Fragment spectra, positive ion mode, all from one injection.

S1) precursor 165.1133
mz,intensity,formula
59.0606,42,C2H7N2+ loss of C6H6N2
83.0603,162,C4H7N2+ loss of C4H6N2
107.0603,41,C6H7N2+ loss of C2H6N2
122.0712,35,
124.0506,29,
124.0868,999,C6H10N3+ loss of C2H3N
125.0709,34,
125.0821,60,C5H9N4+ loss of C3H4
148.0868,113,C8H10N3+ loss of NH3
165.1135,239,precursor
Call: Ion formula C8H13N4+; adduct and structure open. Confidence 1.00. Retention time: 577 s.

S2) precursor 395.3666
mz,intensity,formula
57.0701,237,C4H9+
69.0700,266,C5H9+
71.0856,216,C5H11+
81.0699,448,C6H9+
95.0855,354,C7H11+
133.1011,335,C10H13+
145.1009,369,C11H13+
147.1167,246,C11H15+
159.1167,342,C12H15+
395.3672,999,precursor
Call: Ion formula C29H47+; adduct and structure open. Confidence 0.99. Retention time: 578 s.

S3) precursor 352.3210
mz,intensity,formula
57.0701,214,C4H9+
67.0543,378,C5H7+
81.0698,703,C6H9+
95.0854,688,C7H11+
97.1010,196,C7H13+
109.1010,459,C8H13+
123.1166,274,C9H15+
312.3256,999,
335.2937,826,C22H39O2+ loss of NH3
352.3200,190,precursor
Call: Ion formula C22H42NO2+; adduct and structure open. Confidence 0.98. Retention time: 580 s.

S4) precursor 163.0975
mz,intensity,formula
54.0341,219,C3H4N+ loss of C5H7N3
81.0447,290,C4H5N2+ loss of C4H6N2
82.0525,345,
105.0334,403,
121.0638,59,
122.0712,633,C6H8N3+ loss of C2H3N
123.0791,409,C6H9N3+•
136.0868,150,C7H10N3+ loss of HCN
140.0817,201,
163.0975,999,precursor
Call: Ion formula C8H11N4+; adduct and structure open. Confidence 1.00. Retention time: 580 s.

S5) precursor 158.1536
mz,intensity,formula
57.0702,53,C4H9+ loss of C5H11NO
59.0606,26,
86.0965,32,C5H12N+ loss of C4H8O
87.0552,124,
95.0853,28,C7H11+ loss of C2H9NO
97.0649,25,
102.0913,260,C5H12NO+ loss of C4H8
112.1119,55,C7H14N+ loss of C2H6O
118.0279,49,
158.1538,999,precursor
Call: Ion C9H20NO+, likely [M+H]+ of C9H19NO; structure open. Confidence 0.95. Retention time: 581 s.

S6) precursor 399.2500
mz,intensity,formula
55.0545,301,C4H7+
57.0701,831,C4H9+ (*CCCC)
73.0283,213,C3H5O2+
83.0854,298,C6H11+
101.0961,353,C6H13O+ (*CCOCCCC)
143.0102,151,C2H8O5P+
199.0728,999,C6H16O5P+
299.1620,367,C12H28O6P+ (*OP(=O)(OCCOCCCC)OCCOCCCC)
311.2943,306,
372.2066,629,
Call: Best structure, with high confidence: Tri(butoxyethyl)phosphate, CCCCOCCOP(=O)(OCCOCCCC)OCCOCCCC (C18H39O7P, [M+H]+). Likely class: Organic phosphoric acids and derivatives. Confidence 0.92. Retention time: 581 s.
Candidates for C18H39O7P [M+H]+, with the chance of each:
  0.92 Tri(butoxyethyl)phosphate, CCCCOCCOP(=O)(OCCOCCCC)OCCOCCCC
  0.08 other

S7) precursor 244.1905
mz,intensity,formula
81.0698,162,C6H9+ loss of C7H17NO3
83.0854,162,C6H11+ loss of C7H15NO3
95.0854,124,C7H11+ loss of C6H15NO3
97.1011,161,C7H13+ loss of C6H13NO3
107.0854,90,C8H11+ loss of C5H15NO3
121.1011,104,C9H13+ loss of C4H13NO3
163.1479,300,C12H19+ loss of CH7NO3
180.1745,210,C12H22N+ loss of CH2O2 + H2O
181.1585,174,C12H21O+ loss of CH5NO2
226.1799,999,C13H24NO2+ loss of H2O
Call: Ion C13H26NO3+, likely [M+H]+ of C13H25NO3; structure open. Likely class: Fatty Acyls. Confidence 0.97. Retention time: 582 s.
Candidates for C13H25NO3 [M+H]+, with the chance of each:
  0.21 13-amino-13-oxotridecanoic acid, NC(=O)CCCCCCCCCCCC(=O)O (in silico)
  0.79 other

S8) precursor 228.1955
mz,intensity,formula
67.0543,269,C5H7+ loss of C8H19NO2
81.0698,428,C6H9+ loss of C7H17NO2
83.0854,476,C6H11+ loss of C7H15NO2
95.0854,999,C7H11+ loss of C6H15NO2
97.1011,340,C7H13+ loss of C6H13NO2
109.1011,676,C8H13+ loss of C5H13NO2
163.9647,375,
175.1479,766,C13H19+ loss of 2 H2O + NH3
186.9807,419,
193.1585,360,C13H21O+ loss of H2O + NH3
Call: Ion formula C13H26NO2+; adduct and structure open. Likely class: Fatty Acyls. Confidence 1.00. Retention time: 584 s.

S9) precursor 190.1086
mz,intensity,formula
67.0291,139,C3H3N2+ loss of C6H9N3
107.0602,261,C6H7N2+ loss of C3H5N3
108.0557,173,C5H6N3+ loss of C4H6N2
121.9659,198,
144.9817,145,
148.0866,622,C8H10N3+ loss of CH2N2
149.0233,429,
149.0818,999,C7H9N4+ loss of C2H3N
173.0826,174,C9H9N4+ loss of NH3
190.1090,983,precursor
Call: Ion formula C9H12N5+; adduct and structure open. Confidence 0.99. Retention time: 586 s.

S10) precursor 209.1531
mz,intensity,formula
81.0698,738,C6H9+ loss of C7H12O2
95.0854,705,C7H11+ loss of C6H10O2
107.0854,442,C8H11+ loss of C5H10O2
117.9594,606,
150.1023,348,
158.9855,369,
163.0972,395,
169.0493,391,
173.1323,770,C13H17+ loss of 2 H2O
209.1536,999,precursor
Call: Ion formula C13H21O2+; adduct and structure open. Confidence 1.00. Retention time: 590 s.

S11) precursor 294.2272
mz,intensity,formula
57.0701,121,C4H9+
59.0494,999,C3H7O+
81.0699,50,C6H9+
87.0440,256,C4H7O2+
95.0854,53,C7H11+ loss of C7H21NO5
101.0594,217,C5H9O2+ loss of C9H23NO3
115.1117,182,C7H15O+ loss of C7H17NO4
123.0803,41,C8H11O+ loss of C6H21NO4
173.1532,149,C10H21O2+ loss of C4H11NO3
209.1171,47,
Call: Ion C14H32NO5+, likely [M+NH4]+ of C14H28O5; structure open. Confidence 0.95. Retention time: 590 s.

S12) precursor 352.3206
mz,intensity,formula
67.0543,442,C5H7+
69.0698,241,C5H9+
81.0699,858,C6H9+
83.0855,297,C6H11+
95.0854,778,C7H11+
109.1011,564,C8H13+
123.1166,382,C9H15+
312.3256,810,
335.2939,999,C22H39O2+ loss of NH3
352.3184,256,precursor
Call: Ion formula C22H42NO2+; adduct and structure open. Confidence 0.98. Retention time: 591 s.

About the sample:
MS platform: Q Exactive
Method: C18 positive ESI Q Exactive Plus
Run type: blank
Title: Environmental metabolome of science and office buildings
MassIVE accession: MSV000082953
